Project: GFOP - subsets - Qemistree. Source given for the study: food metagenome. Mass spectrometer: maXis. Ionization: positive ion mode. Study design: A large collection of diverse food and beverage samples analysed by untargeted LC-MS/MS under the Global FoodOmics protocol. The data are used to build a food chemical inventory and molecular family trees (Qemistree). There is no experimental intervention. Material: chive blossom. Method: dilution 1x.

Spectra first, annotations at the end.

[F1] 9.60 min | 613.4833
strong (>30%): 613.4833 [C39H65O5+ precursor] 335.2581 [C21H35O3+]
medium (5-30%): 596.4721 595.4745 [C39H63O4+] 521.4373 [C36H57O2+] 337.2726 [C21H37O3+] 336.2623 333.2431 [C21H33O3+] 261.2220 [C18H29O+] 259.2061 [C18H27O+] 173.1304 161.1307 159.1169 [C12H15+] 149.1320 [C11H17+] 147.1169 [C11H15+] 135.1170 [C10H15+] 133.1005 [C10H13+] 123.1170 [C9H15+] 121.1009 [C9H13+] 119.0863 [C9H11+] 109.1016 [C8H13+] 95.0863 [C7H11+]
[F2] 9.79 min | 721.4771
strong (>30%): 721.4781 [C39H71NaO8P+ precursor] 599.5053 597.4831 [C37H66NaO4+] 596.4755 595.4694 148.9975 [C2H7NaO4P+]
medium (5-30%): 719.4622 600.5078 598.4868 593.4526 577.5119 576.5118 575.5050 [C37H67O4+] 574.4911 573.4891 [C37H65O4+] 467.2531 [C23H41NaO6P+] 441.2399 337.2719 [C19H38NaO3+] 263.2386 261.2209 [C18H29O+] 167.0080 [C2H9NaO5P+] 123.1180
[F3] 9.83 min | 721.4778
strong (>30%): 721.4780 [C39H71NaO8P+ precursor] 599.5021 [C37H68NaO4+] 597.4836 [C37H66NaO4+] 596.4717 595.4697 148.9975 [C2H7NaO4P+]
medium (5-30%): 719.4642 613.4839 [C39H65O5+] 600.5056 598.4894 593.4512 575.4990 [C35H68NaO4+] 574.4921 573.4856 467.2560 465.2368 [C23H39NaO6P+] 441.2371 [C21H39NaO6P+] 337.2739 [C21H37O3+] 263.2391 183.0427 [C5H12O5P+] 167.0066 109.1019 [C8H13+]
[F4] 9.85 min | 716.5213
strong (>30%): 595.4700 [C32H68O7P+] 588.5077 587.5040 [C38H67O4+] 575.5056 [C37H67O4+] 573.4890 [C37H65O4+] 148.9974
medium (5-30%): 601.5204 593.4581 589.4961 [C34H70O5P+] 589.4509 577.5112 576.5060 574.4886 327.2901 [C20H39O3+] 313.2728 [C19H37O3+] 277.1771 263.2352 261.2190 183.0422 [C5H12O5P+] 167.0095 [C4H8O5P+] 109.1020 [C8H13+] 97.1016 [C7H13+]
[F5] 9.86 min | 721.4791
strong (>30%): 721.4769 [C39H71NaO8P+ precursor] 599.5048 596.4735 595.4685 148.9970 [C2H7NaO4P+]
medium (5-30%): 600.5085 597.4858 [C37H66NaO4+] 593.4576 577.5019 575.5000 [C35H68NaO4+] 574.4939 573.4873 465.2358 [C23H39NaO6P+] 337.2755 [C21H37O3+] 263.2361 167.0081 [C2H9NaO5P+] 135.1154
weak (<5%): 719.4510 441.2379 109.1003 [C8H13+] 95.0864 [C7H11+] 93.0703 [C7H9+]

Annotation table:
F1 (613.4833): The ion is C39H65O5+. Likely class: Glycerolipids.
F2 (721.4771): Ion C39H71NaO8P+, likely [M+Na]+ of C39H71O8P; structure open. Likely class: Glycerophospholipids.
Candidates for C39H71O8P [M+Na]+, with the chance of each: CCC=CCC=CCC=CCCCCCCCC(=O)OC(COC(=O)CCCCCCCCCCCCCCC)COP(=O)(O)OCC: 0.30; CCC=CCC=CCC=CCCCCCCCC(=O)OCC(COP(=O)(O)OCC)OC(=O)CCCCCCCCCCCCCCC (in silico): 0.06; CCCCC=CCCCCCCCC(=O)OCC(COP(=O)(O)OCC)OC(=O)CCCCCCCCCC=CCC=CCCCCC: 0.05; not listed: 0.59
F3 (721.4778): Ion C39H71NaO8P+, likely [M+Na]+ of C39H71O8P; structure open. Likely class: Glycerophospholipids.
Candidates for C39H71O8P [M+Na]+, with the chance of each: CCC=CCC=CCC=CCCCCCCCC(=O)OC(COC(=O)CCCCCCCCCCCCCCC)COP(=O)(O)OCC: 0.30; CCC=CCC=CCC=CCCCCCCCC(=O)OCC(COP(=O)(O)OCC)OC(=O)CCCCCCCCCCCCCCC (in silico): 0.06; CCCCC=CCCCCCCCC(=O)OCC(COP(=O)(O)OCC)OC(=O)CCCCCCCCCC=CCC=CCCCCC: 0.05; not listed: 0.59
F4 (716.5213): Fragments are those of a phosphatidylethanolamine. Mass fits PE 34:2, C39H74NO8P, as [M+H]+.
F5 (721.4791): Ion C39H71NaO8P+, likely [M+Na]+ of C39H71O8P; structure open. Likely class: Glycerophospholipids.
Candidates for C39H71O8P [M+Na]+, with the chance of each: CCC=CCC=CCC=CCCCCCCCC(=O)OC(COC(=O)CCCCCCCCCCCCCCC)COP(=O)(O)OCC: 0.30; CCC=CCC=CCC=CCCCCCCCC(=O)OCC(COP(=O)(O)OCC)OC(=O)CCCCCCCCCCCCCCC (in silico): 0.06; CCCCC=CCCCCCCCC(=O)OCC(COP(=O)(O)OCC)OC(=O)CCCCCCCCCC=CCC=CCCCCC: 0.05; not listed: 0.59
